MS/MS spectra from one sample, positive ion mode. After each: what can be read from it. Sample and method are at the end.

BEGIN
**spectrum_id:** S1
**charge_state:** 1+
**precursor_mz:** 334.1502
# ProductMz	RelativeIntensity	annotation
55.0552	11	C4H7+
69.0344	45	C4H5O+
73.0656	51	C4H9O+
81.0343	27	C5H5O+
85.0292	100	C4H5O2+
97.0292	39	C5H5O2+
99.0447	18	C5H7O2+
101.0240	37	C4H5O3+
101.0604	59	C5H9O2+
109.0290	26	C6H5O2+
127.0395	93	C6H7O3+
137.0602	29	C8H9O2+ (C6H15NO6 lost)
145.0504	15	C6H9O4+ (C8H15NO4 lost)
199.0972	17	C10H15O4+ (C4H9NO4 lost)
245.0666	14	C10H13O7+ (C4H11NO lost)
275.0660	9
317.0781	11
317.1231	30
END
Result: Likely formula C14H20O8 ([M+NH4]+, ion C14H24NO8+). Estimated probability 0.95. Retention time: 5.3 min.

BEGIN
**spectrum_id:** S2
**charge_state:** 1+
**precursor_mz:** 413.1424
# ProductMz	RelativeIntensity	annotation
120.0661	8	C4H10NO3+
136.0622	100	C5H6N5+ protonated adenine
137.0672	4
162.0415	73
163.0457	6
281.1001	72	C10H13N6O4+ (C5H8O4 lost)
282.1028	13
END
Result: [M+H]+ of N6-Threonylcarbamoyladenosine (C15H20N6O8); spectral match. CC(O)C(NC(=O)Nc1ncnc2c1ncn2C1OC(CO)C(O)C1O)C(=O)O. Retention time: 5.3 min.

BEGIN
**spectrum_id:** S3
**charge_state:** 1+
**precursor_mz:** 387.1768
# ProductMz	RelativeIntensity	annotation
81.0342	21	C5H5O+
95.0500	13	C6H7O+
97.0291	10	C5H5O2+
107.0498	10	C7H7O+
108.0448	11	C6H6NO+
134.0969	100	C9H12N+
136.1125	13	C9H14N+
161.1078	31	C10H13N2+
162.0921	12	C10H12NO+
225.1238	15	C11H17N2O3+ (C6H10O5 lost)
303.1349	67	C16H19N2O4+ (CH8O4 lost)
304.1380	13
333.1455	38	C17H21N2O5+ (3 H2O lost)
334.1493	10
351.1574	20	C17H23N2O6+ (2 H2O lost)
369.1672	51	C17H25N2O7+ (H2O lost)
370.1707	12
387.1740	18	precursor
END
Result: Ion formula probably C17H27N2O8+. Estimated probability 0.61. Retention time: 5.4 min.

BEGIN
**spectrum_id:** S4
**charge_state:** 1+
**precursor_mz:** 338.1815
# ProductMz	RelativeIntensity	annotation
70.0661	11
72.0816	12
81.0707	14	C6H9+
84.0815	8
85.0292	15	C4H5O2+
95.0862	39	C7H11+
97.0655	16	C6H9O+
107.0498	27	C7H7O+
120.0815	15
123.0811	26	C8H11O+
136.0762	7
141.0915	100	C8H13O2+ (C6H15NO6 lost)
142.0949	8
159.1021	62	C8H15O3+ (C6H13NO5 lost)
177.0549	8	C10H9O3+ (C4H19NO5 lost)
221.1292	9
303.1343	9
321.1453	18
END
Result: Likely formula C14H24O8 ([M+NH4]+, ion C14H28NO8+). Estimated probability 0.98. Retention time: 5.4 min.

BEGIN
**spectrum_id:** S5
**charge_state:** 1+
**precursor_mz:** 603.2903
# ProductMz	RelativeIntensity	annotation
87.0561	5	C3H7N2O+
107.0498	14	C7H7O+
110.0719	100	C5H8N3+
111.0753	5
156.0772	6	C6H10N3O2+
190.0618	5	C9H8N3O2+
207.0884	4
217.0727	4
234.0991	4
235.0829	6
251.1511	5
269.1616	14
348.1407	5
349.1214	4
480.2221	6	C20H30N7O7+ (C7H9NO lost)
497.2482	62	C20H33N8O7+ (C7H6O lost)
498.2509	21
603.2902	22	precursor
END
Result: Likely formula C27H38N8O8 ([M+H]+, ion C27H39N8O8+). Estimated probability 0.94. Retention time: 5.4 min.

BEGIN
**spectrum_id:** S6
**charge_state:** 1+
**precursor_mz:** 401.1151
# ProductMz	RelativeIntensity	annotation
72.0452	5	C3H6NO+
85.0655	4	C5H9O+
88.0223	11	C3H6NS+
99.0560	12	C4H7N2O+
103.0219	10	C4H7OS+
114.0377	4	C5H8NS+
124.0761	5	C7H10NO+
132.0483	12	C5H10NOS+
142.0866	18	C7H12NO2+
159.0591	35	C6H11N2OS+
174.0589	4	C7H12NO2S+
175.0538	10	C6H11N2O2S+
184.0975	10	C9H14NO3+
201.0697	7	C8H13N2O2S+
261.1273	4
303.1380	100	C13H23N2O4S+ (H3PO4 lost)
304.1411	17
401.1150	28	precursor
END
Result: Likely formula C13H25N2O8PS ([M+H]+, ion C13H26N2O8PS+). Estimated probability 0.99. Retention time: 5.4 min.
Candidates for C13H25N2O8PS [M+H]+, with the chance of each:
  S-acetylphosphopantotheine, CC(=O)SCCNC(=O)CCNC(=O)C(O)C(C)(C)COP(=O)(O)O 61%
  other 39%

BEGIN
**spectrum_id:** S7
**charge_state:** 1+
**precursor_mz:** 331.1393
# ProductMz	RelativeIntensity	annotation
69.0344	4	C4H5O+
85.0292	12	C4H5O2+
125.0602	21
151.0759	8	C9H11O2+ (C6H12O6 lost)
169.0864	100	C9H13O3+ (C6H10O5 lost)
170.0898	13
331.1393	22	precursor
END
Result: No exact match. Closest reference: 2-methyl-3-[(2S,3R,4S,5S,6R)-3,4,5-trihydroxy-6-(hydroxymethyl)oxan-2-yl]oxypyran-4-one, Cc1occc(=O)c1OC1OC(CO)C(O)C(O)C1O ([M+H]+ 289.0918), shifted by +42.0470 (+C3H6). 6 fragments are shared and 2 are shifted. Formula C15H22O8, [M+H]+. Treat the relationship as a lead only. Retention time: 5.4 min.

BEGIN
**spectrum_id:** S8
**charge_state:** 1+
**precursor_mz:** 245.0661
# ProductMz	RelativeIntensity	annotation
55.0188	8	C3H3O+ (C7H10O6 lost)
69.0343	64	C4H5O+ (C6H8O6 lost)
73.0293	14	C3H5O2+ (C7H8O5 lost)
81.0342	11	C5H5O+ (C5H8O6 lost)
83.0500	7	C5H7O+ (C5H6O6 lost)
85.0292	39	C4H5O2+ (C6H8O5 lost)
101.0240	61	C4H5O3+ (C6H8O4 lost)
111.0448	7	C6H7O2+ (C4H6O5 lost)
121.0653	35	C8H9O+ (C2H4O6 lost)
126.0555	7
127.0395	100	C6H7O3+ (C4H6O4 lost)
128.0430	9
139.0395	9	C7H7O3+ (C3H6O4 lost)
145.0499	16	C6H9O4+ (C4H4O3 lost)
186.0221	9
200.0379	10
219.0770	27
245.0670	39	precursor
END
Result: Ion formula C10H13O7+; adduct and structure open. Estimated probability 0.99. Retention time: 5.4 min.
Candidates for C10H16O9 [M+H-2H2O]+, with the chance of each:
  O=C(O)CCC(=O)OCC1OC(O)C(O)C(O)C1O 16%
  other 84%

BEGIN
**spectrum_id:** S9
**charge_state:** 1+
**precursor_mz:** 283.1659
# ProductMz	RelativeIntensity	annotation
70.0660	26	C4H8N+
72.0817	32	C4H10N+
89.0605	79
98.0608	24	C5H8NO+ (C9H15NO3 lost)
105.0706	37	C8H9+ (C6H14N2O4 lost)
114.9620	58
116.0712	47	C5H10NO2+ (C9H13NO2 lost)
120.0814	95	C8H10N+ (C6H13NO4 lost)
123.0448	44	C7H7O2+ (C7H16N2O2 lost)
133.0866	35
138.0918	47	C8H12NO+ (C6H11NO3 lost)
148.0762	37	C9H10NO+ (C5H13NO3 lost)
219.1498	30	C13H19N2O+ (CH2O2 + H2O lost)
237.1606	100	C13H21N2O2+ (CH2O2 lost)
247.1454	27	C14H19N2O2+ (2 H2O lost)
265.1553	76	C14H21N2O3+ (H2O lost)
266.1393	46	C14H20NO4+ (NH3 lost)
283.1680	33	precursor
END
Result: Likely formula C14H22N2O4 ([M+H]+, ion C14H23N2O4+). Estimated probability 0.75. Retention time: 5.4 min.

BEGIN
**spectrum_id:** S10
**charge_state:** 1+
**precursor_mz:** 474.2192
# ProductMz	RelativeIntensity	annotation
69.0345	26	C4H5O+
70.0660	28
72.0817	26
81.0343	21	C5H5O+
85.0292	100	C4H5O2+
86.0972	19
87.0811	9	C5H11O+
97.0291	35	C5H5O2+
99.0447	9	C5H7O2+
109.0290	39	C6H5O2+
127.0396	45	C6H7O3+
145.0501	83	C6H9O4+
163.0606	14	C6H11O5+
173.0927	23
187.0607	31	C8H11O5+
205.0714	82	C8H13O6+
206.0751	13
295.1386	16
END
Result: Ion formula C18H36NO13+; adduct and structure open. Estimated probability 0.99. Retention time: 5.5 min.

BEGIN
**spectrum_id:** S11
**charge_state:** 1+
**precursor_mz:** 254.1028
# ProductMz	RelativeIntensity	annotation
81.0343	41	C5H5O+ (C7H11NO4 lost)
82.0657	19	C5H8N+ (C7H8O5 lost)
85.0291	25	C4H5O2+ (C8H11NO3 lost)
98.9851	32
107.0498	30	C7H7O+ (C5H9NO4 lost)
110.0606	40	C6H8NO+ (C6H8O4 lost)
122.0605	22	C7H8NO+ (C5H8O4 lost)
146.0607	25	C9H8NO+ (C3H8O4 lost)
176.0708	36	C10H10NO2+ (C2H6O3 lost)
194.0820	20	C10H12NO3+ (C2H4O2 lost)
194.1180	21
195.1132	41
208.0973	41	C11H14NO3+ (CH2O2 lost)
213.1237	34
218.0815	27	C12H12NO3+ (2 H2O lost)
236.0923	31	C12H14NO4+ (H2O lost)
237.1234	26
254.1026	100	precursor
END
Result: Ion formula C12H16NO5+; adduct and structure open. Estimated probability 0.98. Retention time: 5.5 min.

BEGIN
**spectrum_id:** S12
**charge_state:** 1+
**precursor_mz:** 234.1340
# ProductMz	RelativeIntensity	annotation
72.0453	7	C3H6NO+ (C7H14O4 lost)
81.0707	14	C6H9+ (C4H11NO5 lost)
83.0863	4	C6H11+ (C4H9NO5 lost)
90.0557	100	C3H8NO2+ (C7H12O3 lost)
98.0244	8	C4H4NO2+ (C6H16O3 lost)
99.0812	10	C6H11O+ (C4H9NO4 lost)
109.0655	18	C7H9O+ (C3H11NO4 lost)
116.0349	12	C4H6NO3+ (C6H14O2 lost)
138.0918	18	C8H12NO+ (C2H8O4 lost)
156.1024	4	C8H14NO2+ (C2H6O3 lost)
198.1131	26	C10H16NO3+ (2 H2O lost)
216.1238	18	C10H18NO4+ (H2O lost)
234.1350	30	precursor
END
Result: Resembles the [M+H]+ spectrum of pantothenic acid (CC(C)(CO)C(O)C(=O)NCCC(=O)O, m/z 220.1179); the precursor differs by +CH2. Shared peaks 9, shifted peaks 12. That gives C10H19NO5 ([M+H]+). Reads as one more CH2 (methylated form or homolog). The formula is firmer than the structure. Retention time: 5.5 min.

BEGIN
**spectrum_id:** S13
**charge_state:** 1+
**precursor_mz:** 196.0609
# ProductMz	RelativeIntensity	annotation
80.0502	4	C5H6N+ (C4H4O4 lost)
110.0607	30	C6H8NO+ (C3H2O3 lost)
111.0447	7	C6H7O2+ (C3H3NO2 lost)
121.0654	7	C8H9O+ (CHNO3 lost)
136.0398	100	C7H6NO2+ (C2H4O2 lost)
136.0754	4
137.0435	11
137.0602	7	C8H9O2+ (CHNO2 lost)
150.0916	7
151.0764	5
154.0503	92	C7H8NO3+ (C2H2O lost)
155.0540	10
178.0504	17	C9H8NO3+ (H2O lost)
178.0855	5
179.1190	9
196.0613	15	precursor
END
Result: Likely formula C9H9NO4 ([M+H]+, ion C9H10NO4+). Estimated probability 1.00. Retention time: 5.5 min.
Candidates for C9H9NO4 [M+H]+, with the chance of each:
  3-Acetamido-4-hydroxybenzoic acid, CC(=O)Nc1cc(C(=O)O)ccc1O 16%
  4-acetamido-3-hydroxybenzoic acid, CC(=O)Nc1ccc(C(=O)O)cc1O 4%
  other 80%

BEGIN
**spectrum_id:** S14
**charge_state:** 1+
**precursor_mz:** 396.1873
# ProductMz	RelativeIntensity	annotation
72.0452	4	C3H6NO+
81.0708	5	C6H9+
86.0972	5	C5H12N+
90.0557	59	C3H8NO2+
99.0813	4	C6H11O+
109.0656	9	C7H9O+
116.0350	7	C4H6NO3+
138.0919	7	C8H12NO+
175.1193	5
198.1131	16	C10H16NO3+ (C6H14O7 lost)
216.1238	12	C10H18NO4+ (C6H12O6 lost)
234.1344	100	C10H20NO5+ (C6H10O5 lost)
235.1375	14
END
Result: Likely formula C16H29NO10 ([M+H]+, ion C16H30NO10+). Estimated probability 0.96. Retention time: 5.5 min.

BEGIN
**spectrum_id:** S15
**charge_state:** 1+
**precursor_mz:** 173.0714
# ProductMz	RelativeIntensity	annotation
70.0659	2
73.0657	2
95.0612	1
105.0581	4	C7H7N+•
110.0606	1
128.0712	2
131.0861	2
133.0528	27	C8H7NO+•
134.0563	4
145.1018	1
146.0607	2	C9H8NO+ (HCN lost)
146.0815	1
155.0608	15	C10H7N2+ (H2O lost)
156.0687	22	C10H8N2+•
157.0724	4
158.1094	2
161.0475	5
173.0715	100	precursor
END
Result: Likely formula C10H8N2O ([M+H]+, ion C10H9N2O+). Estimated probability 0.96. Retention time: 5.5 min.
Candidates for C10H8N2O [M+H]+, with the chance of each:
  4-quinolylaldoxime, ON=Cc1ccnc2ccccc12 10%
  other 90%

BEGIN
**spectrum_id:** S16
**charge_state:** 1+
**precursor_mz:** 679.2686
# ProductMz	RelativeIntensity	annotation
84.0453	16	C4H6NO+
85.0291	5
96.0450	9	C5H6NO+
98.0606	10	C5H8NO+
109.0288	5
126.0557	40	C6H8NO2+
127.0396	12
138.0554	100	C7H8NO2+
139.0593	8
144.0662	30	C6H10NO3+
148.0609	19	C5H10NO4+
168.0662	29	C8H10NO3+
186.0767	22	C8H12NO4+
204.0872	43	C8H14NO5+
301.1401	5	C13H21N2O6+
329.1352	34
476.1880	28
477.1898	9
END
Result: C27H42N4O16, [M+H]+: (NAG)(anNAM)-Ae or an isomer (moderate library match). CC(=O)NC1C(OC2C3COC(O3)C(NC(C)=O)C2OC(C)C(=O)NC(C)C(=O)NC(CCC(=O)O)C(=O)O)OC(CO)C(O)C1O. Retention time: 5.5 min.

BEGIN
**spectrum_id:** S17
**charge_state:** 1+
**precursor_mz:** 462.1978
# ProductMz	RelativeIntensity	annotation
70.0656	20	C4H8N+
72.0813	21	C4H10N+
81.0341	12	C5H5O+
84.0813	11	C5H10N+
85.0290	12	C4H5O2+
86.0969	19	C5H12N+
107.0499	36	C7H7O+
110.0715	21
123.0446	100	C7H7O2+
127.0394	12	C6H7O3+
129.0547	21	C6H9O3+
164.0711	34	C9H10NO2+
167.0704	12	C9H11O3+
265.0704	49
301.0876	14
375.1248	19
403.1234	29
431.1174	45
END
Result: Ion formula C20H32NO11+; adduct and structure open. Another ion of the same compound would help confirm this. Estimated probability 0.94. Retention time: 5.5 min.

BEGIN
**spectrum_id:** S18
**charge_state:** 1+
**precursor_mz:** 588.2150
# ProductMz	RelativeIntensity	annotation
69.0344	24	C4H5O+
70.0658	10
72.0816	6
81.0343	22	C5H5O+
85.0292	61	C4H5O2+
86.0971	13
97.0293	33	C5H5O2+
99.0450	19	C5H7O2+
109.0290	79	C6H5O2+
127.0396	63	C6H7O3+
129.1025	9
145.0497	18	C6H9O4+
187.0607	100	C8H11O5+
188.0642	6
205.0714	94	C8H13O6+
206.0754	11
247.0824	45	C10H15O7+
349.1141	6	C14H21O10+
END
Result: Likely formula C22H34O17 ([M+NH4]+, ion C22H38NO17+). Estimated probability 0.97. Retention time: 5.5 min.

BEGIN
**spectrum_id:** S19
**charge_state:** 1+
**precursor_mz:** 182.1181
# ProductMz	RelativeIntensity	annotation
69.0344	5	C4H5O+ (C6H11NO lost)
94.0659	9	C6H8N+ (C4H8O2 lost)
119.0861	9	C9H11+ (CH5NO2 lost)
122.0606	49	C7H8NO+ (C3H8O lost)
123.0448	5	C7H7O2+ (C3H9N lost)
123.0640	6
123.0810	5	C8H11O+ (C2H5NO lost)
136.0761	7	C8H10NO+ (C2H6O lost)
136.1125	4	C9H14N+ (CH2O2 lost)
146.0968	7	C10H12N+ (2 H2O lost)
147.0811	7	C10H11O+ (H2O + NH3 lost)
164.1075	100	C10H14NO+ (H2O lost)
165.1115	18
182.1182	46	precursor
END
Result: Likely formula C10H15NO2 ([M+H]+, ion C10H16NO2+). Estimated probability 0.85. Retention time: 5.5 min.

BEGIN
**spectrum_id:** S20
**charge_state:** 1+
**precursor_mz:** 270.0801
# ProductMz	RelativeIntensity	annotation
71.9911	9	C2H2NS+ (C10H14O4 lost)
73.0293	12	C3H5O2+ (C9H11NO2S lost)
105.0706	16	C8H9+ (C4H7NO4S lost)
107.0498	22	C7H7O+ (C5H9NO3S lost)
108.0451	12	C6H6NO+ (C6H10O3S lost)
109.0654	12	C7H9O+ (C5H7NO3S lost)
117.9964	32	C3H4NO2S+ (C9H12O2 lost)
125.0603	15	C7H9O2+ (C5H7NO2S lost)
137.0601	45	C8H9O2+ (C4H7NO2S lost)
151.0395	33	C8H7O3+ (C4H9NOS lost)
152.0836	100	C9H12O2+•
153.0869	13
165.1030	15
183.0479	14	C9H11O2S+ (C3H5NO2 lost)
192.0484	62	C10H10NOS+ (C2H6O3 lost)
193.0518	11
252.0877	10
270.0761	21
END
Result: Likely formula C12H15NO4S ([M+H]+, ion C12H16NO4S+). Estimated probability 0.82. Retention time: 5.5 min.

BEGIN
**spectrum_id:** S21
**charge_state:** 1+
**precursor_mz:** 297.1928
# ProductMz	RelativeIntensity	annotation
70.0661	10	C4H8N+
87.0448	11	C4H7O2+
89.0716	9	C3H9N2O+
98.0608	29	C5H8NO+ (C9H17N3O2 lost)
116.0712	35	C5H10NO2+ (C9H15N3O lost)
136.0762	16	C8H10NO+ (C6H15N3O2 lost)
163.1235	56	C10H15N2+ (C4H10N2O3 lost)
167.1184	37	C9H15N2O+ (C5H10N2O2 lost)
191.1185	84	C11H15N2O+ (C3H10N2O2 lost)
192.1221	13
208.1451	63	C11H18N3O+ (C3H7NO2 lost)
209.1293	18	C11H17N2O2+ (C3H8N2O lost)
209.1488	11
226.1557	69	C11H20N3O2+ (C3H5NO lost)
227.1591	12
279.1826	33	C14H23N4O2+ (H2O lost)
280.1190	12
297.1931	100	precursor
END
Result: Likely formula C14H24N4O3 ([M+H]+, ion C14H25N4O3+). Estimated probability 0.75. Retention time: 5.6 min.

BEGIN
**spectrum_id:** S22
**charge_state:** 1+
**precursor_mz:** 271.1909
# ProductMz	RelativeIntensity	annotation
73.0293	16	C3H5O2+ (C12H22O2 lost)
81.0342	7	C5H5O+ (C10H22O3 lost)
105.0706	13	C8H9+ (C7H18O4 lost)
106.0739	8
107.0498	100	C7H7O+ (C8H20O3 lost)
108.0528	8
111.0447	7	C6H7O2+ (C9H20O2 lost)
125.0603	31	C7H9O2+ (C8H18O2 lost)
137.0600	7	C8H9O2+ (C7H18O2 lost)
151.0395	46
165.1028	78
166.0728	7
166.1065	9
169.0866	6	C9H13O3+ (C6H14O lost)
179.0707	12
197.0812	13
243.1141	6
254.1033	7
END
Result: Ion formula C15H27O4+; adduct and structure open. Estimated probability 0.93. Retention time: 5.6 min.

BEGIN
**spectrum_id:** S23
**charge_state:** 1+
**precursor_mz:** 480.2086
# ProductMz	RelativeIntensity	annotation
70.0660	10
85.0291	18	C4H5O2+
97.0290	8	C5H5O2+
107.0498	100	C7H7O+
108.0531	24
108.0816	22
121.0652	14	C8H9O+
123.0446	55	C7H7O2+
137.0600	8	C8H9O2+
138.0918	13
152.0713	13	C8H10NO2+
156.1025	92	C8H14NO2+
173.0713	9
283.0820	27
314.1247	16	C14H20NO7+ (C6H14O5 lost)
318.1558	38	C14H24NO7+ (C6H10O5 lost)
319.1606	7
374.1457	16	C16H24NO9+ (C4H10O3 lost)
END
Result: Ion formula C20H34NO12+; adduct and structure open. Estimated probability 1.00. Retention time: 5.6 min.

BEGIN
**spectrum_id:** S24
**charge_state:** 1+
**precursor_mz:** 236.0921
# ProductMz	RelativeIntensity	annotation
84.0452	6	C4H6NO+ (C8H8O3 lost)
107.0498	100	C7H7O+ (C5H7NO3 lost)
108.0531	11
114.0555	7	C5H8NO2+ (C7H6O2 lost)
130.0503	6	C5H8NO3+ (C7H6O lost)
142.0504	9	C6H8NO3+ (C6H6O lost)
151.1235	10
END
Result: Ion formula C12H14NO4+; adduct and structure open. Estimated probability 1.00. Retention time: 5.6 min.

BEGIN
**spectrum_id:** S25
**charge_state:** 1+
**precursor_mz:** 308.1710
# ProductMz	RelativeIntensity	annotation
55.0189	11	C3H3O+
69.0708	7	C5H9+
70.0660	8
83.0863	19	C6H11+
84.0816	9
85.0292	8	C4H5O2+
86.0974	7
107.0497	9	C7H7O+
111.0812	25	C7H11O+ (C6H15NO6 lost)
120.0814	15
129.0916	100	C7H13O2+ (C6H13NO5 lost)
130.0950	10
150.0921	12	C9H12NO+ (C4H14O6 lost)
195.0772	16
203.1033	8
208.0974	25	C11H14NO3+ (C2H12O4 lost)
249.1243	18
308.1737	26	precursor
END
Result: Ion formula C13H26NO7+; adduct and structure open. Estimated probability 0.99. Retention time: 5.6 min.

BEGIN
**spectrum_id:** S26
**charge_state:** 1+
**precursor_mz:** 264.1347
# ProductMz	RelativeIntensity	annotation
67.0550	6	C5H7+ (C8H11N3O3 lost)
82.0660	7	C5H8N+ (C8H10N2O3 lost)
86.0972	21	C5H12N+ (C8H6N2O3 lost)
87.1005	9
107.0496	6	C7H7O+ (C6H11N3O2 lost)
123.0446	41	C7H7O2+ (C6H11N3O lost)
124.0762	17	C7H10NO+ (C6H8N2O2 lost)
132.0813	98	C9H10N+ (C4H8N2O3 lost)
134.0970	7	C9H12N+ (C4H6N2O3 lost)
136.0759	9	C8H10NO+ (C5H8N2O2 lost)
160.0763	20	C10H10NO+ (C3H8N2O2 lost)
178.0868	100	C10H12NO2+ (C3H6N2O lost)
205.0989	8	C11H13N2O2+ (C2H5NO lost)
206.0818	7	C11H12NO3+ (C2H6N2 lost)
218.0820	9	C12H12NO3+ (CH6N2 lost)
229.0984	7	C13H13N2O2+ (H2O + NH3 lost)
237.1239	18	C12H17N2O3+ (HCN lost)
247.1082	14	C13H15N2O3+ (NH3 lost)
END
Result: Ion formula probably C13H18N3O3+. Estimated probability 0.65. Retention time: 5.6 min.

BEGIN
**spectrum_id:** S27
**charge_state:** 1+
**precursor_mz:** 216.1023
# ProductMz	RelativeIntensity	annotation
69.0342	7	C4H5O+ (C9H9NO lost)
70.0660	11	C4H8N+ (C9H6O2 lost)
81.0341	17	C5H5O+ (C8H9NO lost)
83.0500	9	C5H7O+ (C8H7NO lost)
100.0398	8	C4H6NO2+ (C9H8 lost)
107.0498	86	C7H7O+ (C6H7NO lost)
108.0529	9
110.0607	100	C6H8NO+ (C7H6O lost)
111.0447	15	C6H7O2+ (C7H7N lost)
135.0809	8	C9H11O+ (C4H3NO lost)
153.0916	9
155.0704	19
168.0657	9
170.1545	11
171.1175	8
173.0816	14
188.0713	8	C11H10NO2+ (C2H4 lost)
198.1127	9
END
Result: Likely formula C13H13NO2 ([M+H]+, ion C13H14NO2+). Estimated probability 0.98. Retention time: 5.6 min.

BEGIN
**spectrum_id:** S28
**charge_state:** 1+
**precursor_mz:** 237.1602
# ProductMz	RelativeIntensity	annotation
87.0448	5	C4H7O2+ (C9H14N2 lost)
90.0919	1	C4H12NO+ (C9H9NO lost)
107.0497	2	C7H7O+ (C6H14N2O lost)
120.0815	5	C8H10N+ (C5H11NO2 lost)
121.0653	4	C8H9O+ (C5H12N2O lost)
151.1234	25	C9H15N2+ (C4H6O2 lost)
152.1275	3
174.1276	2
178.0865	2	C10H12NO2+ (C3H9N lost)
192.1029	1	C11H14NO2+ (C2H7N lost)
192.1386	2	C12H18NO+ (CH3NO lost)
220.0979	2
237.1606	100	precursor
END
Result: Ion formula C13H21N2O2+; adduct and structure open. Estimated probability 0.98. Retention time: 5.6 min.

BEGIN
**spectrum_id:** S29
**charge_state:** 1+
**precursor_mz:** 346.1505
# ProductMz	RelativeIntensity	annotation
69.0344	15	C4H5O+
72.0815	9
81.0342	12	C5H5O+
84.0453	15
85.0292	100	C4H5O2+
97.0292	26	C5H5O2+
107.0498	97	C7H7O+
126.0556	10
127.0395	29	C6H7O3+
138.0918	10
145.0498	30	C6H9O4+
149.0603	27	C9H9O2+ (C6H15NO6 lost)
166.0867	29	C9H12NO2+ (C6H12O6 lost)
167.0709	33	C9H11O3+ (C6H13NO5 lost)
180.0872	34	C6H14NO5+ (C9H10O3 lost)
184.0976	12	C9H14NO3+ (C6H10O5 lost)
233.0822	11	C13H13O4+ (C2H11NO4 lost)
346.1517	27	precursor
END
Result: Ion formula C15H24NO8+; adduct and structure open. Estimated probability 1.00. Retention time: 5.6 min.

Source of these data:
Species: Cyrtopodium glutiniferum
MS platform: Q Exactive Plus
Preparation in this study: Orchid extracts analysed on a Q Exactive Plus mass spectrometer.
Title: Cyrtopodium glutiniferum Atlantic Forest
